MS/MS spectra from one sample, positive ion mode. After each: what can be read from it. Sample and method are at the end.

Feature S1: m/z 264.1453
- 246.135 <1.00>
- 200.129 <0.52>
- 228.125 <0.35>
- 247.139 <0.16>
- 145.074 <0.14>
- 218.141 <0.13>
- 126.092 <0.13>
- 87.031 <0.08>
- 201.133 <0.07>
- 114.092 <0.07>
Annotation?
Fragment formulas: 246.135 C11H20NO5+, 200.129 C10H18NO3+. C11H22NO6+; most likely C11H21NO6 as [M+H]+. No structure assigned. (p = 0.96). RT = 32 s.
Structure candidates for C11H21NO6 [M+H]+, most likely first: CC(C)CC(NCC(=O)C(O)C(O)CO)C(=O)O 0.19 | CC(C)CC(NCC1(O)OCC(O)C1O)C(=O)O (in silico) 0.11 | CCC(C)C(NCC(=O)C(O)C(O)CO)C(=O)O 0.04 | other 0.66

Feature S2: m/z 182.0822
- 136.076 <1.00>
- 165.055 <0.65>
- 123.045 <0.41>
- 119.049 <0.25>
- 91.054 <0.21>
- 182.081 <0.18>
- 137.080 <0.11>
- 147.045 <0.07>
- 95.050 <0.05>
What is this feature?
Composition C9H12NO3+; not identified further. (p = 1.00). RT = 32 s

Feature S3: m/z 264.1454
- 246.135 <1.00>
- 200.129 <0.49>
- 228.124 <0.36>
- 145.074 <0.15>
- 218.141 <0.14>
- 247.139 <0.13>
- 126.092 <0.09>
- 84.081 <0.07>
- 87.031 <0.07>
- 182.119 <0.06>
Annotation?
C11H22NO6+; most likely C11H21NO6 as [M+H]+. No structure assigned. (p = 0.96). RT = 33 s.
Structure candidates for C11H21NO6 [M+H]+, most likely first: CC(C)CC(NCC(=O)C(O)C(O)CO)C(=O)O 0.19 | CC(C)CC(NCC1(O)OCC(O)C1O)C(=O)O (in silico) 0.11 | CCC(C)C(NCC(=O)C(O)C(O)CO)C(=O)O 0.04 | other 0.66

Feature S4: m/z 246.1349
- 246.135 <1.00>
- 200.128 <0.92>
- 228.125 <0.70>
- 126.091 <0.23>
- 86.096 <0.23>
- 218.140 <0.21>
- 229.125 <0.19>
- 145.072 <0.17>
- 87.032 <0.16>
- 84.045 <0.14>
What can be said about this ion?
Composition C11H20NO5+; not identified further. (p = 1.00) Possibly an in-source product of S1. RT = 34 s

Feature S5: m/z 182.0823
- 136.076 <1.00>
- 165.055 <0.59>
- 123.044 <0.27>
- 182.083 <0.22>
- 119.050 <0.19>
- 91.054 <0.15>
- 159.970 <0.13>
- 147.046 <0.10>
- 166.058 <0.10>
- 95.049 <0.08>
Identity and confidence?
Fragments: 165.055 C9H9O3+, 136.076 C8H10NO+, 123.044 C7H7O2+. Composition C9H12NO3+; not identified further. Likely class: Carboxylic acids and derivatives. (p = 1.00). RT = 34 s

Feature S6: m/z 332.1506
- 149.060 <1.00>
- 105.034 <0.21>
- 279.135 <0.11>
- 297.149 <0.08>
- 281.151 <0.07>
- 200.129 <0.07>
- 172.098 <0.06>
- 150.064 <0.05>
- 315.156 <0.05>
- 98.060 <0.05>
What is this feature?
Composition C18H22NO5+; not identified further. (p = 0.98). RT = 41 s

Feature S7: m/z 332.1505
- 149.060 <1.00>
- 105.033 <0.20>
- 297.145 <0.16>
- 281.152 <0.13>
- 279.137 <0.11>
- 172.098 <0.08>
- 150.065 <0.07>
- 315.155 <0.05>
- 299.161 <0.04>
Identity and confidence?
C18H18O5, seen as [M+NH4]+; assigned to Diethylene glycol dibenzoate, O=C(OCCOCCOC(=O)c1ccccc1)c1ccccc1. (p = 0.91). RT = 42 s.
Structure candidates for C18H18O5 [M+NH4]+, most likely first: Diethylene glycol dibenzoate, O=C(OCCOCCOC(=O)c1ccccc1)c1ccccc1 0.91 | other 0.09

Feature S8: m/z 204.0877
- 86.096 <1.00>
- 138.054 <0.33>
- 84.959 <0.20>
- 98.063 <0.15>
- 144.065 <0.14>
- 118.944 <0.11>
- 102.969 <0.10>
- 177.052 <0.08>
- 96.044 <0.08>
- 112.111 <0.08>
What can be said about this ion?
Composition C8H14NO5+; not identified further. (p = 0.94). RT = 51 s

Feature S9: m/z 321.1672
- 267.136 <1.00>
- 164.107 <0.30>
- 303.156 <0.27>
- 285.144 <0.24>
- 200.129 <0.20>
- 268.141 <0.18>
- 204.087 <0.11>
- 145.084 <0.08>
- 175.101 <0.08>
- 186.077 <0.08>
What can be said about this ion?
Formula only (level 4): C13H24N2O7, [M+H]+. RT = 55 s

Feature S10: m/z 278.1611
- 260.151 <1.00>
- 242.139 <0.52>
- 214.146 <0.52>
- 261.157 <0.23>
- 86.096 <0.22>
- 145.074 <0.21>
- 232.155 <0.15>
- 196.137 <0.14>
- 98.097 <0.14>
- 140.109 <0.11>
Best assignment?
Assigned ions: 260.151 C12H22NO5+, 242.139 C12H20NO4+, 86.096 C5H12N+. C12H24NO6+; most likely C12H23NO6 as [M+H]+. No structure assigned. (p = 0.96). RT = 66 s

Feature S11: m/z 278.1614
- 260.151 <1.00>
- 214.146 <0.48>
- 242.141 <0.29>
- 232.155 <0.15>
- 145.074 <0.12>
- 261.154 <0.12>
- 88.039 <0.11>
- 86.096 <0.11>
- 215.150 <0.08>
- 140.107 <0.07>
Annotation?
Peaks explained: 260.151 C12H22NO5+, 242.141 C12H20NO4+, 232.155 C11H22NO4+, 88.039 C3H6NO2+. C12H24NO6+; most likely C12H23NO6 as [M+H]+. No structure assigned. (p = 0.99). RT = 67 s

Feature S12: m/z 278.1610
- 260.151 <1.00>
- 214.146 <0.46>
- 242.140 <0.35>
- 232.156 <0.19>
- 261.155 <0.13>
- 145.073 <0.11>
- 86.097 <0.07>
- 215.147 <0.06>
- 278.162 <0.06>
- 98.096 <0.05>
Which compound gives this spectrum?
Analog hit: a known compound | CC(C)CC(NC(C=O)C(O)C(O)C(O)CO)C(=O)O | [M+H]+ | delta -15.9949 | -O. Ion C12H24NO6+, neutral C12H23NO6. Treat the relationship as a lead only. RT = 69 s

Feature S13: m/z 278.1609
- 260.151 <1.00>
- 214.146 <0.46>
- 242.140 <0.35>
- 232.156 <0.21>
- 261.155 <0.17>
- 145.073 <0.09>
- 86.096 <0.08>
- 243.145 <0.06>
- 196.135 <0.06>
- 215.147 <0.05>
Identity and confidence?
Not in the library, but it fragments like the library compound (CC(C)CC(NC(C=O)C(O)C(O)C(O)CO)C(=O)O) offset by -15.9949 = -O. That gives C12H23NO6 ([M+H]+). The formula is firmer than the structure. RT = 69 s

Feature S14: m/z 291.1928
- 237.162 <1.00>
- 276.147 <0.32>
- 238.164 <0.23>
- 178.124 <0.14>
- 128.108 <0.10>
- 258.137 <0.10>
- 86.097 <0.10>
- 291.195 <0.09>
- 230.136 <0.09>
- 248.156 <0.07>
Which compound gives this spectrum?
Fragment formulas: 237.162 C13H21N2O2+, 178.124 C11H16NO+, 128.108 C7H14NO+. C13H27N2O5+; most likely C13H26N2O5 as [M+H]+. No structure assigned. (p = 0.93). RT = 70 s

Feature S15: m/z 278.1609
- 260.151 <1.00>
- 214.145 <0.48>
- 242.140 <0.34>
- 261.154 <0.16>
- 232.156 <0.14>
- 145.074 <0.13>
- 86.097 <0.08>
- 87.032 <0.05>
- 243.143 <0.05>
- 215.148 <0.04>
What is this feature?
Fragments: 260.151 C12H22NO5+, 242.140 C12H20NO4+, 214.145 C11H20NO3+. C12H24NO6+; most likely C12H23NO6 as [M+H]+. No structure assigned. (p = 0.99). RT = 70 s

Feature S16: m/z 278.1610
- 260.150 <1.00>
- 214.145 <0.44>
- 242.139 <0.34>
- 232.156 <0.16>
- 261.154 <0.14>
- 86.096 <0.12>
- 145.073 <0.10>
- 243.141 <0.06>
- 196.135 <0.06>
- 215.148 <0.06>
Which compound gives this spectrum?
C12H24NO6+; most likely C12H23NO6 as [M+H]+. No structure assigned. (p = 0.99). RT = 71 s

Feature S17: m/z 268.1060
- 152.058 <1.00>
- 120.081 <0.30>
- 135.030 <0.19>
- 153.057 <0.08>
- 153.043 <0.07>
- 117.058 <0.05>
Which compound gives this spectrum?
Tentative: 2'-Deoxyguanosine (C10H13N5O4, [M+H]+), Nc1nc(=O)c2ncn(C3CC(O)C(CO)O3)c2[nH]1, or a close isomer. RT = 72 s

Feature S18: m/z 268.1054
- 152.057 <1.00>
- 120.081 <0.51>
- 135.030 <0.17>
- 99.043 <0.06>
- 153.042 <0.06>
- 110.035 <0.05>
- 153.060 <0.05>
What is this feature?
Level 3: C10H13N5O4 | [M+H]+ | 2'-Deoxyguanosine or isomer | Nc1nc(=O)c2ncn(C3CC(O)C(CO)O3)c2[nH]1. RT = 73 s

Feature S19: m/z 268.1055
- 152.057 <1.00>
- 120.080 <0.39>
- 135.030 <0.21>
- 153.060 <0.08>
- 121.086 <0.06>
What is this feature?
Main product ions: 152.057 C5H6N5O+, 135.030 C5H3N4O+. Tentative: 2'-Deoxyguanosine (C10H13N5O4, [M+H]+), Nc1nc(=O)c2ncn(C3CC(O)C(CO)O3)c2[nH]1, or a close isomer. RT = 74 s

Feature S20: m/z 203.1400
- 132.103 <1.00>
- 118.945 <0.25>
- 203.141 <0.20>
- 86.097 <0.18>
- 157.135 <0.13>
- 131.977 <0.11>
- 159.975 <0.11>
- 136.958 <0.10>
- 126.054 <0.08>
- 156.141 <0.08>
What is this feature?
Fragment formulas: 132.103 C6H14NO2+, 86.097 C5H12N+. C9H19N2O3+; most likely C9H18N2O3 as [M+H]+. No structure assigned. Likely class: Carboxylic acids and derivatives. (p = 0.95). RT = 78 s.
Structure candidates for C9H18N2O3 [M+H]+, most likely first: Ala-Leu, CC(C)CC(NC(=O)C(C)N)C(=O)O 0.26 | Ala-Ile, CCC(C)C(NC(=O)C(C)N)C(=O)O 0.18 | other 0.56

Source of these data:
Source: Homo sapiens
Acquired on: maXis
Preparation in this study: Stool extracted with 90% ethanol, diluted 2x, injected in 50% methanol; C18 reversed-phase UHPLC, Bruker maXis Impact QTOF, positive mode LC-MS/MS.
Sample: material: stool; extract: 90% ethanol; cesarean delivery: No; clinical group: rotavirus vaccine responder; treatment: antibiotic use: Never
Dataset: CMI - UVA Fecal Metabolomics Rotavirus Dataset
Tags: CMI, GNPS, Fecal, Metabolomics
Accession: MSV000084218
